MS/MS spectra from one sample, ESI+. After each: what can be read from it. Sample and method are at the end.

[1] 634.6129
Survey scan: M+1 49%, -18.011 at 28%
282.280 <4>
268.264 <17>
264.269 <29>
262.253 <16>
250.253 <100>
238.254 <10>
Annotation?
C41H80NO3+; most likely C41H79NO3 as [M+H]+. No structure assigned. (p = 0.96). It comes off at 3.2 min. Collision energy 30.

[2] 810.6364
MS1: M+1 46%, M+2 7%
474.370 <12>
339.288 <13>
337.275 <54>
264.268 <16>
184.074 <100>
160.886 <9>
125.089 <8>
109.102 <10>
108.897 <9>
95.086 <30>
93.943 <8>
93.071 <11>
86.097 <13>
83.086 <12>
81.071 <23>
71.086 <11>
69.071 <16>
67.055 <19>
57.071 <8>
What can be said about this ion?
Ion formula C47H89NO7P+; adduct and structure open. (p = 0.94). It comes off at 3.2 min. Collision energy 30.

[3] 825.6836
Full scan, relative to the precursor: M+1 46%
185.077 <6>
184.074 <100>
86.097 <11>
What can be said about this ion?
Ion formula C48H94N2O6P+; adduct and structure open. (p = 0.99). It comes off at 3.1 min. Collision energy 30.

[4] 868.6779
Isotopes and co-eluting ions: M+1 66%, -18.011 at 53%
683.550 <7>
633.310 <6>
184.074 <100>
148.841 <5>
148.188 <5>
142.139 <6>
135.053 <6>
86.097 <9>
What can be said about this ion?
Fragments are those of a phosphatidylcholine. Mass fits PC 42:3, C50H94NO8P, as [M+H]+. It comes off at 3.1 min. Collision energy 30.

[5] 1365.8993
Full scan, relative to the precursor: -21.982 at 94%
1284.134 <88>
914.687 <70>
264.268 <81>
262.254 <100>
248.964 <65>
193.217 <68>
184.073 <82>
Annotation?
Unknown. It comes off at 3.1 min. Collision energy 30.

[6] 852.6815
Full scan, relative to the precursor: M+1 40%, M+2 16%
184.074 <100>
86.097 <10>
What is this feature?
[M+H]+ of PC O-42:4, C50H94NO7P (rule-based lipid annotation). It comes off at 3.1 min. Collision energy 30.

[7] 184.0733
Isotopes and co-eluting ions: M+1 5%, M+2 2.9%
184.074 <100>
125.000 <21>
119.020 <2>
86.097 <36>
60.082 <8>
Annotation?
Ion formula C5H15NO4P+; adduct and structure open. Possibly formed in the source. (p = 1.00). It comes off at 3.2 min. Collision energy 30.

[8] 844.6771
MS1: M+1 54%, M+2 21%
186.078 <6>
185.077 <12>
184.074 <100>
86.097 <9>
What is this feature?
Fragments are those of a phosphatidylcholine. Mass fits PC 40:1, C48H94NO8P, as [M+H]+. It comes off at 3.2 min. Collision energy 30.

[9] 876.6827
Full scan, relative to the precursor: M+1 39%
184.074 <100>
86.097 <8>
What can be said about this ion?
ether phosphatidylcholine; PC O-44:6; C52H94NO7P; [M+H]+. Sum composition; the individual chains are not resolved. It comes off at 3.1 min. Collision energy 30.

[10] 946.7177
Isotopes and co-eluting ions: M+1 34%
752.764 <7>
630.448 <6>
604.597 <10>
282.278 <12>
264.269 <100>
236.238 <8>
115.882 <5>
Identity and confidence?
C52H100NO13+; most likely C52H99NO13 as [M+H]+. No structure assigned. (p = 0.96). It comes off at 3.1 min. Collision energy 30.

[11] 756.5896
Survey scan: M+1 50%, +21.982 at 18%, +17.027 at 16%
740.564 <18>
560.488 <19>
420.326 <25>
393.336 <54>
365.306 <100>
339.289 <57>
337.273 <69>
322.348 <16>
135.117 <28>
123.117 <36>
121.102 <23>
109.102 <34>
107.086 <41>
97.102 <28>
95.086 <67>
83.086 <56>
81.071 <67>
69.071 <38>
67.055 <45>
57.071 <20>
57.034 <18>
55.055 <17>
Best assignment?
Ion formula C43H83NO7P+; adduct and structure open. (p = 0.90). It comes off at 3.1 min. Collision energy 30.

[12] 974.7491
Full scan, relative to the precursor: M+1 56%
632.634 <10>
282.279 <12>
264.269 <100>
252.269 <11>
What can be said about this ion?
Level 4: C54H103NO13 | [M+H]+. It comes off at 3.1 min. Collision energy 30.

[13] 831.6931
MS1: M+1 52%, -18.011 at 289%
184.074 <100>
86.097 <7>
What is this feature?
Ion formula C47H96N2O7P+; adduct and structure open. Another ion of the same compound would help confirm this. (p = 0.98). It comes off at 3.0 min. Collision energy 30.

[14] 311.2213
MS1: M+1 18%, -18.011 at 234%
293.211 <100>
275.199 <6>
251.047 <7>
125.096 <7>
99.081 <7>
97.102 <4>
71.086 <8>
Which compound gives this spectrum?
C18H31O4+; most likely C18H30O4 as [M+H]+. No structure assigned. (p = 0.79). It comes off at 3.2 min. Collision energy 30.

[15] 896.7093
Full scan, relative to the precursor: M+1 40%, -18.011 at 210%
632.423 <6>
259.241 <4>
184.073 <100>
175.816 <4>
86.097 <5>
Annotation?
PC 44:3, C52H98NO8P, [M+H]+; phosphatidylcholine by its class-specific fragments. It comes off at 3.2 min. Collision energy 30.

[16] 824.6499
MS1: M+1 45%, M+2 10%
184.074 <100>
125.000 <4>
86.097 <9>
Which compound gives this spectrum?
ether phosphatidylcholine; PC O-40:4; C48H90NO7P; [M+H]+. Only the total of carbons and double bonds is known. It comes off at 3.0 min. Collision energy 30.

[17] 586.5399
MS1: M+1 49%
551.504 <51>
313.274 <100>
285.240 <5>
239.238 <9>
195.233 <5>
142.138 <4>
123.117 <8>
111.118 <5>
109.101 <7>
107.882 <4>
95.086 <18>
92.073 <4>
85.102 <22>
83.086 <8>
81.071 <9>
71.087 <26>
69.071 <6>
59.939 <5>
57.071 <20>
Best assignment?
[M+NH4]+ of DG 16:0_16:0, C35H68O5 (rule-based lipid annotation). It comes off at 3.1 min. Collision energy 30.

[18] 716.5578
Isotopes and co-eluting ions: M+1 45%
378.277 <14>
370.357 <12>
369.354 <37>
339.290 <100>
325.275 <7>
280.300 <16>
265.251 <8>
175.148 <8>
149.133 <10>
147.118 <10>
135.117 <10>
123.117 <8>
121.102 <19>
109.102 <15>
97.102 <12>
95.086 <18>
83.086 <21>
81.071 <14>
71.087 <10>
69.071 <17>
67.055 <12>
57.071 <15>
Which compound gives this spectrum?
Ion formula C40H79NO7P+; adduct and structure open. (p = 0.92). It comes off at 3.0 min. Collision energy 30.

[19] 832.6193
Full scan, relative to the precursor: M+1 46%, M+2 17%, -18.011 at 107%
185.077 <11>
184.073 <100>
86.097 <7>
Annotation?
Level 4: C49H87NO7P+. It comes off at 3.1 min. Collision energy 30.

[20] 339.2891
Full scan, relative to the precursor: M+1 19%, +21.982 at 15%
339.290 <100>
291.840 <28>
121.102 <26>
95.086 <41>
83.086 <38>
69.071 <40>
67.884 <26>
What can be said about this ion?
Ion formula C21H39O3+; adduct and structure open. Possibly formed in the source. (p = 0.97). It comes off at 3.2 min. Collision energy 30.

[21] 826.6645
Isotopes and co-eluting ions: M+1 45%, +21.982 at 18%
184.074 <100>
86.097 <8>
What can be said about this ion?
ether phosphatidylcholine; PC O-40:3; C48H92NO7P; [M+H]+. It comes off at 3.1 min. Collision energy 30.

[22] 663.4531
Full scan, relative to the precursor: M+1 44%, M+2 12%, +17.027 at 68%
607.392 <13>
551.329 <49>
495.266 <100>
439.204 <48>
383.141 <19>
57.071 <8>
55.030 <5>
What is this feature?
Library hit: Tris(2,4-di-tert-butylphenyl)phosphate; C42H63O4P; [M+H]+; CC(C)(C)c1ccc(OP(=O)(Oc2ccc(C(C)(C)C)cc2C(C)(C)C)Oc2ccc(C(C)(C)C)cc2C(C)(C)C)c(C(C)(C)C)c1. It comes off at 3.0 min. Collision energy 30.

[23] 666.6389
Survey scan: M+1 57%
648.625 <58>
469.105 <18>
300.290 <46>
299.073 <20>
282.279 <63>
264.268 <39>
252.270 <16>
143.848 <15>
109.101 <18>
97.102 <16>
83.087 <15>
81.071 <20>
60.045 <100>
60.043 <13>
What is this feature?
Ion formula C42H84NO4+; adduct and structure open. (p = 0.99). It comes off at 3.2 min. Collision energy 30.

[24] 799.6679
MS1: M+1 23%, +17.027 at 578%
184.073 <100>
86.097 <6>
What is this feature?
Lipid SM 41:2;O2 (C46H91N2O6P, [M+H]+); chains and positions are not fixed. (p = 0.97). It comes off at 3.1 min. Collision energy 30.

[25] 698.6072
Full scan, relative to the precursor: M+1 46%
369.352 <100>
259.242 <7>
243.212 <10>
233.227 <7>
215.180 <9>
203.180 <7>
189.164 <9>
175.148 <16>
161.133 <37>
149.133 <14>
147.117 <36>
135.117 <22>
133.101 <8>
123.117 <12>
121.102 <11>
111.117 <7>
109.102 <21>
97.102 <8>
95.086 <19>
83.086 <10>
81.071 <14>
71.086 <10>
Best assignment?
C45H80NO4+; most likely C45H76O4 as [M+NH4]+. No structure assigned. (p = 0.80). It comes off at 3.2 min. Collision energy 30.

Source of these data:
Organism or sample type: Homo sapiens
Acquired on: Thermo Q Exactive Orbitrap
Material: whole blood
Extract: methanol
Method: reversed-phase C18, positive mode
Clinical group: MSUD after liver transplant
Sample: chromatography: Reversed phase; Phenomenex Kinetex C18 (30 x 2.1mm,1.7um); disease state: Pool of MSUD with transplant
Dataset: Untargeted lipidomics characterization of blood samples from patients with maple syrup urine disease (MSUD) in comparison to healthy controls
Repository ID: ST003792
